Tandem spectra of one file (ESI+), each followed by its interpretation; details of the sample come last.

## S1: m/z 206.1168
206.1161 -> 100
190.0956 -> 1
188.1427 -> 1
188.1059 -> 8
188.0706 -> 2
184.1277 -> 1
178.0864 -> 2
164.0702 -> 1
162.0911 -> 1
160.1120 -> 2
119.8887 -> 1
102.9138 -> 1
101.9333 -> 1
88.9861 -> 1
Ion formula C12H16NO2+; adduct and structure open. (p = 0.96). It comes off at 1.1 min.
Assigned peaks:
  160.1120 C11H14N+ (CH2O2 lost)
  162.0911 C10H12NO+ (C2H4O lost)
  164.0702 C9H10NO2+ (C3H6 lost)
  178.0864 C10H12NO2+ (C2H4 lost)
  188.1059 C12H14NO+ (H2O lost)
  206.1161 C12H16NO2+ (precursor)

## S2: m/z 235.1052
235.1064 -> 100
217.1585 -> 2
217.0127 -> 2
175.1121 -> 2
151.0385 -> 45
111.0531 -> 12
Unassigned. It comes off at 1.3 min.

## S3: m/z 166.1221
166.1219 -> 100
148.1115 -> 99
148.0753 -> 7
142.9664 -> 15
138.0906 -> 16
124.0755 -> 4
Ion formula C10H16NO+; adduct and structure open. Likely class: Benzene and substituted derivatives. (p = 1.00). It comes off at 1.4 min.
Assigned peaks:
  124.0755 C7H10NO+ (C3H6 lost)
  138.0906 C8H12NO+ (C2H4 lost)
  148.1115 C10H14N+ (H2O lost)
  166.1219 C10H16NO+ (precursor)

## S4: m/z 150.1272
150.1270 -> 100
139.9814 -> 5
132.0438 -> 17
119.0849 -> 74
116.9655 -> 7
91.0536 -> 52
Ion formula C10H16N+; adduct and structure open. (p = 1.00). It comes off at 1.5 min.
Assigned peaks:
  91.0536 C7H7+ (C3H9N lost)
  119.0849 C9H11+ (CH5N lost)
  150.1270 C10H16N+ (precursor)

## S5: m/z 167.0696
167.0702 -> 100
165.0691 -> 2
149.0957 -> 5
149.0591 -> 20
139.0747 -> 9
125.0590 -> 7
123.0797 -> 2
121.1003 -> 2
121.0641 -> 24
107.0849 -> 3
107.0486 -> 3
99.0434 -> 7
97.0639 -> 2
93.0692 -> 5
Ion formula C9H11O3+; adduct and structure open. (p = 1.00). It comes off at 1.7 min.
Assigned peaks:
  93.0692 C7H9+ (C2H2O3 lost)
  97.0639 C6H9O+ (C3H2O2 lost)
  99.0434 C5H7O2+ (C4H4O lost)
  107.0486 C7H7O+ (C2H4O2 lost)
  121.0641 C8H9O+ (CH2O2 lost)
  123.0797 C8H11O+ (CO2 lost)
  125.0590 C7H9O2+ (C2H2O lost)
  139.0747 C8H11O2+ (CO lost)
  149.0591 C9H9O2+ (H2O lost)
  167.0702 C9H11O3+ (precursor)

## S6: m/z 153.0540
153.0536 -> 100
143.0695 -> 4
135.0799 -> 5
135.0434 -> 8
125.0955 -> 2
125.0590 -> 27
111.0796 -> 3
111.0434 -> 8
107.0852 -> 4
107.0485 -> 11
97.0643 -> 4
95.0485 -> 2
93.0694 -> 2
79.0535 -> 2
Ion formula C8H9O3+; adduct and structure open. (p = 1.00). It comes off at 1.7 min.
Assigned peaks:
  79.0535 C6H7+ (C2H2O3 lost)
  95.0485 C6H7O+ (C2H2O2 lost)
  97.0643 C6H9O+ (C2O2 lost)
  107.0485 C7H7O+ (CH2O2 lost)
  111.0434 C6H7O2+ (C2H2O lost)
  125.0590 C7H9O2+ (CO lost)
  135.0434 C8H7O2+ (H2O lost)
  153.0536 C8H9O3+ (precursor)

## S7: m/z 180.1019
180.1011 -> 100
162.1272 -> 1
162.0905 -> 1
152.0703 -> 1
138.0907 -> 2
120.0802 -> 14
Ion formula C10H14NO2+; adduct and structure open. (p = 1.00). It comes off at 1.7 min.
Assigned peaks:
  120.0802 C8H10N+ (C2H4O2 lost)
  138.0907 C8H12NO+ (C2H2O lost)
  152.0703 C8H10NO2+ (C2H4 lost)
  162.0905 C10H12NO+ (H2O lost)
  180.1011 C10H14NO2+ (precursor)

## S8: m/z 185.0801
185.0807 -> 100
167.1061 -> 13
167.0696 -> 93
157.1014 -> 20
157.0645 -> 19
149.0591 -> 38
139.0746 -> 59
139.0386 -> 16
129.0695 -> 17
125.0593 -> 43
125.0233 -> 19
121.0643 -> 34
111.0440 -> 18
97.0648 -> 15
Likely formula C9H12O4 ([M+H]+, ion C9H13O4+). (p = 0.85). It comes off at 1.8 min.
Assigned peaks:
  97.0648 C6H9O+ (C3H4O3 lost)
  111.0440 C6H7O2+ (C3H6O2 lost)
  121.0643 C8H9O+ (CH2O2 + H2O lost)
  125.0233 C6H5O3+ (C3H8O lost)
  125.0593 C7H9O2+ (C2H4O2 lost)
  139.0386 C7H7O3+ (C2H6O lost)
  139.0746 C8H11O2+ (CH2O2 lost)
  149.0591 C9H9O2+ (2 H2O lost)
  167.0696 C9H11O3+ (H2O lost)
  185.0807 C9H13O4+ (precursor)

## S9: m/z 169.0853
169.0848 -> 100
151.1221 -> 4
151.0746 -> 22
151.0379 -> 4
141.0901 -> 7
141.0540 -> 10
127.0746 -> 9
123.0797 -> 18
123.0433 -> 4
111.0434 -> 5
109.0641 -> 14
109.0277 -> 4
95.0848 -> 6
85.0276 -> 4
Likely formula C9H12O3 ([M+H]+, ion C9H13O3+). (p = 0.81). It comes off at 1.9 min.
Ranked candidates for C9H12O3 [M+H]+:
  3-methyl-2-(3-oxobutyl)-2H-furan-5-one, CC(=O)CCC1OC(=O)C=C1C 13%
  3,5-dimethyl-5-(2-oxopropyl)furan-2-one, CC(=O)CC1(C)C=C(C)C(=O)O1 4%
  8-oxaspiro[4.5]decane-7,9-dione, O=C1CC2(CCCC2)CC(=O)O1 3%
  other 80%
Assigned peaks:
  85.0276 C4H5O2+ (C5H8O lost)
  95.0848 C7H11+ (C2H2O3 lost)
  109.0277 C6H5O2+ (C3H8O lost)
  109.0641 C7H9O+ (C2H4O2 lost)
  111.0434 C6H7O2+ (C3H6O lost)
  123.0433 C7H7O2+ (C2H6O lost)
  123.0797 C8H11O+ (CH2O2 lost)
  127.0746 C7H11O2+ (C2H2O lost)
  141.0540 C7H9O3+ (C2H4 lost)
  141.0901 C8H13O2+ (CO lost)
  151.0746 C9H11O2+ (H2O lost)
  169.0848 C9H13O3+ (precursor)

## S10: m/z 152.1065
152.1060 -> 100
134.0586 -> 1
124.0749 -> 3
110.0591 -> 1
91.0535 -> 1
Ion formula C9H14NO+; adduct and structure open. (p = 1.00). It comes off at 1.9 min.
Assigned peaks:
  91.0535 C7H7+ (C2H7NO lost)
  110.0591 C6H8NO+ (C3H6 lost)
  124.0749 C7H10NO+ (C2H4 lost)
  152.1060 C9H14NO+ (precursor)

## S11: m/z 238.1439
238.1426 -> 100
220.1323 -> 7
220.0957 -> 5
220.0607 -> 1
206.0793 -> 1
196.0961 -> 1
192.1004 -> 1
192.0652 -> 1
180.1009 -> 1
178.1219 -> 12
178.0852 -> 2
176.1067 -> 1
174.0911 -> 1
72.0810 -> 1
Ion formula C13H20NO3+; adduct and structure open. (p = 0.99). It comes off at 1.9 min.
Assigned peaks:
  72.0810 C4H10N+
  174.0911 C11H12NO+ (C2H8O2 lost)
  176.1067 C11H14NO+ (C2H6O2 lost)
  178.0852 C10H12NO2+ (C3H8O lost)
  178.1219 C11H16NO+ (C2H4O2 lost)
  180.1009 C10H14NO2+ (C3H6O lost)
  192.1004 C11H14NO2+ (C2H6O lost)
  196.0961 C10H14NO3+ (C3H6 lost)
  220.1323 C13H18NO2+ (H2O lost)
  238.1426 C13H20NO3+ (precursor)

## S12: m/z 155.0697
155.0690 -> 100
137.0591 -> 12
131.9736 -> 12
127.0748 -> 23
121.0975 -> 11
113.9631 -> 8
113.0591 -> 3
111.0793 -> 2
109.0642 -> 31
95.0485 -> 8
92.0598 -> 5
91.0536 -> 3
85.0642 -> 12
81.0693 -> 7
Ion formula C8H11O3+; adduct and structure open. (p = 0.99). It comes off at 2.0 min.
Assigned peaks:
  81.0693 C6H9+ (C2H2O3 lost)
  85.0642 C5H9O+ (C3H2O2 lost)
  91.0536 C7H7+ (CH2O2 + H2O lost)
  95.0485 C6H7O+ (C2H4O2 lost)
  109.0642 C7H9O+ (CH2O2 lost)
  111.0793 C7H11O+ (CO2 lost)
  113.0591 C6H9O2+ (C2H2O lost)
  127.0748 C7H11O2+ (CO lost)
  137.0591 C8H9O2+ (H2O lost)
  155.0690 C8H11O3+ (precursor)

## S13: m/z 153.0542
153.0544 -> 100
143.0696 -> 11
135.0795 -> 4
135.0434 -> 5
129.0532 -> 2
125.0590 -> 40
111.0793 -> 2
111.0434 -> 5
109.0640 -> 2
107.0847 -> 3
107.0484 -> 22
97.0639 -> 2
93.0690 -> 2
Ion formula C8H9O3+; adduct and structure open. (p = 1.00). It comes off at 2.1 min.
Assigned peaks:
  97.0639 C6H9O+ (C2O2 lost)
  107.0484 C7H7O+ (CH2O2 lost)
  109.0640 C7H9O+ (CO2 lost)
  111.0434 C6H7O2+ (C2H2O lost)
  125.0590 C7H9O2+ (CO lost)
  135.0434 C8H7O2+ (H2O lost)
  153.0544 C8H9O3+ (precursor)

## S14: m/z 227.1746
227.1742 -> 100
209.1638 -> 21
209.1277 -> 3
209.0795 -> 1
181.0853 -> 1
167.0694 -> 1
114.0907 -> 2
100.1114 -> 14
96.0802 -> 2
Likely formula C12H22N2O2 ([M+H]+, ion C12H23N2O2+). (p = 0.90). It comes off at 2.1 min.
Ranked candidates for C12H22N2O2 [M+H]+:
  1,8-diazacyclotetradeca-7,14-diene-7,14-diol, OC1=NCCCCCC(O)=NCCCCC1 24%
  1,8-diazacyclotetradecane-2,7-dione, O=C1CCCCC(=O)NCCCCCCN1 11%
  6-(3,4,5,6-tetrahydro-2H-azepin-7-ylamino)hexanoic acid, O=C(O)CCCCCNC1=NCCCCC1 6%
  other 59%
Assigned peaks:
  96.0802 C6H10N+
  100.1114 C6H14N+
  114.0907 C6H12NO+
  209.1638 C12H21N2O+ (H2O lost)
  227.1742 C12H23N2O2+ (precursor)

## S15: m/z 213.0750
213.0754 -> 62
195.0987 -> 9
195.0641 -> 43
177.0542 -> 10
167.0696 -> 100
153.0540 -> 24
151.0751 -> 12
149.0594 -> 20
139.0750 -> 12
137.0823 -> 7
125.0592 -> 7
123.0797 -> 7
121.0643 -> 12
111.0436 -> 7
Ion formula C10H13O5+; adduct and structure open. (p = 1.00). It comes off at 2.2 min.
Assigned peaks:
  111.0436 C6H7O2+
  121.0643 C8H9O+ (C2H4O4 lost)
  123.0797 C8H11O+ (C2H2O4 lost)
  125.0592 C7H9O2+ (C3H4O3 lost)
  139.0750 C8H11O2+ (C2H2O3 lost)
  149.0594 C9H9O2+ (CH2O2 + H2O lost)
  151.0751 C9H11O2+ (CH2O3 lost)
  153.0540 C8H9O3+ (C2H4O2 lost)
  167.0696 C9H11O3+ (CH2O2 lost)
  177.0542 C10H9O3+ (2 H2O lost)
  195.0641 C10H11O4+ (H2O lost)
  213.0754 C10H13O5+ (precursor)

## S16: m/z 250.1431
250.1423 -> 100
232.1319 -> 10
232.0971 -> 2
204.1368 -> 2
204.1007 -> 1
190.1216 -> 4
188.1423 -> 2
Ion formula C14H20NO3+; adduct and structure open. (p = 1.00). It comes off at 2.2 min.
Assigned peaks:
  188.1423 C13H18N+ (CH2O3 lost)
  190.1216 C12H16NO+ (C2H4O2 lost)
  204.1007 C12H14NO2+ (C2H6O lost)
  204.1368 C13H18NO+ (CH2O2 lost)
  232.1319 C14H18NO2+ (H2O lost)
  250.1423 C14H20NO3+ (precursor)

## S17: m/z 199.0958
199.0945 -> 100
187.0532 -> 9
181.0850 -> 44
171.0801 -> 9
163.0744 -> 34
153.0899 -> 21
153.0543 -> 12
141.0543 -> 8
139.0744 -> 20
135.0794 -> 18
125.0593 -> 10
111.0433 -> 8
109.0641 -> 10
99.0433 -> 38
Likely formula C10H14O4 ([M+H]+, ion C10H15O4+). (p = 0.82). It comes off at 2.3 min.
Ranked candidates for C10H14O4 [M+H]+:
  1-(2-methyl-5-oxooxolan-2-yl)pentane-1,4-dione, CC(=O)CCC(=O)C1(C)CCC(=O)O1 20%
  other 80%
Assigned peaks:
  99.0433 C5H7O2+
  109.0641 C7H9O+ (C3H6O3 lost)
  111.0433 C6H7O2+ (C4H8O2 lost)
  125.0593 C7H9O2+ (C3H6O2 lost)
  135.0794 C9H11O+ (CH2O2 + H2O lost)
  139.0744 C8H11O2+ (C2H4O2 lost)
  141.0543 C7H9O3+ (C3H6O lost)
  153.0543 C8H9O3+ (C2H6O lost)
  153.0899 C9H13O2+ (CH2O2 lost)
  163.0744 C10H11O2+ (2 H2O lost)
  181.0850 C10H13O3+ (H2O lost)
  199.0945 C10H15O4+ (precursor)

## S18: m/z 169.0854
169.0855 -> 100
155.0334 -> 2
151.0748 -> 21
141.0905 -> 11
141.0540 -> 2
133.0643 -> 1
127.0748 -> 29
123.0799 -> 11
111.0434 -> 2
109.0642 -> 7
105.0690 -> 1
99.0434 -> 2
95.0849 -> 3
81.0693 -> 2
Ion formula C9H13O3+; adduct and structure open. (p = 1.00). It comes off at 2.5 min.
Assigned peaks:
  81.0693 C6H9+ (C3H4O3 lost)
  95.0849 C7H11+ (C2H2O3 lost)
  99.0434 C5H7O2+ (C4H6O lost)
  105.0690 C8H9+ (CH2O2 + H2O lost)
  109.0642 C7H9O+ (C2H4O2 lost)
  111.0434 C6H7O2+ (C3H6O lost)
  123.0799 C8H11O+ (CH2O2 lost)
  127.0748 C7H11O2+ (C2H2O lost)
  133.0643 C9H9O+ (2 H2O lost)
  141.0540 C7H9O3+ (C2H4 lost)
  141.0905 C8H13O2+ (CO lost)
  151.0748 C9H11O2+ (H2O lost)
  169.0855 C9H13O3+ (precursor)

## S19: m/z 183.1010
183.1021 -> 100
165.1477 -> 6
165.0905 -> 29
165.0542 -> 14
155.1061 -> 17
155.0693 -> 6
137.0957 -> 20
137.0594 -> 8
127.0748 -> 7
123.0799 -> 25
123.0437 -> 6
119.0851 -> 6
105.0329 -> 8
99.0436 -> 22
Ion formula C10H15O3+; adduct and structure open. (p = 1.00). It comes off at 2.7 min.
Assigned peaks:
  99.0436 C5H7O2+ (C5H8O lost)
  105.0329 C7H5O+ (C3H10O2 lost)
  119.0851 C9H11+ (CH2O2 + H2O lost)
  123.0437 C7H7O2+ (C3H8O lost)
  123.0799 C8H11O+ (C2H4O2 lost)
  127.0748 C7H11O2+ (C3H4O lost)
  137.0594 C8H9O2+ (C2H6O lost)
  137.0957 C9H13O+ (CH2O2 lost)
  155.0693 C8H11O3+ (C2H4 lost)
  155.1061 C9H15O2+ (CO lost)
  165.0905 C10H13O2+ (H2O lost)
  183.1021 C10H15O3+ (precursor)

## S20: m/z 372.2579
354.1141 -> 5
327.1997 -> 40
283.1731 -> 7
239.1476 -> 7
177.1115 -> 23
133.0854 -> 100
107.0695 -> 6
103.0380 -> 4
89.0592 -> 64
Likely formula C16H34O8 ([M+NH4]+, ion C16H38NO8+). Likely class: Organooxygen compounds. (p = 0.94). It comes off at 2.9 min.
Ranked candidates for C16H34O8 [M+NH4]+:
  CCOCCOCCOCCOCCOCCOCCOCCO 20%
  other 80%
Assigned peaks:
  89.0592 C4H9O2+
  103.0380 C4H7O3+
  107.0695 C4H11O3+
  133.0854 C6H13O3+
  177.1115 C8H17O4+
  239.1476 C10H23O6+
  283.1731 C12H27O7+ (C4H11NO lost)
  327.1997 C14H31O8+ (C2H7N lost)

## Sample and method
Source given for the study: environmental samples
MS platform: LTQ Orbitrap Elite
Material: sea spray aerosol on filter
Dataset: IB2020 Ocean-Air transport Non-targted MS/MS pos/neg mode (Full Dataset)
